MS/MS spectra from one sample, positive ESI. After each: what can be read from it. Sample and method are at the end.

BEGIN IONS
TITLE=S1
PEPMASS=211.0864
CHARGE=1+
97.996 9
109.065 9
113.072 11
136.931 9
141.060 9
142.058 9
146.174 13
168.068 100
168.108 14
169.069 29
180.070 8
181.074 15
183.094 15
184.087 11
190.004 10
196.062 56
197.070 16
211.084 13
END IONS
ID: C13H11N2O+; most likely C13H10N2O as [M+H]+. No structure assigned. Eluted at 122 s.
Ranked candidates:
  Pyocyanin, C[n+]1c2ccccc2nc2c([O-])cccc21 as [M+H]+, p=0.32
  C[n+]1c2ccccc2nc2cc(O)ccc21 as [M]+, p=0.17
  1-Methoxyphenazine, COc1cccc2nc3ccccc3nc12 as [M+H]+, p=0.11
  other, p=0.40

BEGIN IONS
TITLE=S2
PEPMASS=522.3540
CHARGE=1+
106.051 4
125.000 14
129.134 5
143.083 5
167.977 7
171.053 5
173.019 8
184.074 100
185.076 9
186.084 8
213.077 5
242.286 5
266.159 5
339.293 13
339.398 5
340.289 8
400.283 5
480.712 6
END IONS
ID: Assigned ions: 339.398 C24H51+, 184.074 C5H15NO4P+, 125.000 C2H6O4P+. Ion formula C26H53NO7P+; adduct and structure open. Likely class: Glycerophospholipids. Eluted at 371 s.

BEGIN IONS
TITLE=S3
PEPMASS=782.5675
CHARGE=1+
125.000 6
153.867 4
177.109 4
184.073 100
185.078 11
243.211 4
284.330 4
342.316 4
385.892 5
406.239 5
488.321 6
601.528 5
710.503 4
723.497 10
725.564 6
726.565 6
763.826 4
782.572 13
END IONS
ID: C44H81NO8P+; most likely C44H80NO8P as [M+H]+. No structure assigned. Likely class: Glycerophospholipids. Eluted at 415 s.

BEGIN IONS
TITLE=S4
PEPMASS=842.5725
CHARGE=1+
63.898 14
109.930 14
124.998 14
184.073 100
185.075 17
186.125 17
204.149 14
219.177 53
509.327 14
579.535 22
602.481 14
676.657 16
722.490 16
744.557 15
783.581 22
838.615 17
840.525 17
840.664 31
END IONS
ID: Level 4: C49H81NO8P+. Eluted at 562 s.

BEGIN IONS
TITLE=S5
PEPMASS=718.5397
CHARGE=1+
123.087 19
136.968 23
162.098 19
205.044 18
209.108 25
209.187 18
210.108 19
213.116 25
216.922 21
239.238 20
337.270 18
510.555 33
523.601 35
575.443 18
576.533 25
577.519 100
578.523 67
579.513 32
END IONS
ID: Fragment formulas: 578.523 C33H73NO4P+, 577.519 C37H69O4+, 576.533 C37H70NO3+, 575.443 C32H64O6P+. [M+H]+ of PE 34:1, C39H76NO8P (rule-based lipid annotation). Eluted at 781 s.

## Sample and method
Species named by the depositors: Pseudomonas aeruginosa group
Mass spectrometer: maXis
Sample metadata: material: sputum culture in artificial CF medium; health: cystic fibrosis; setting: pH 85
Data set: WinCF pH Experiments
Accession: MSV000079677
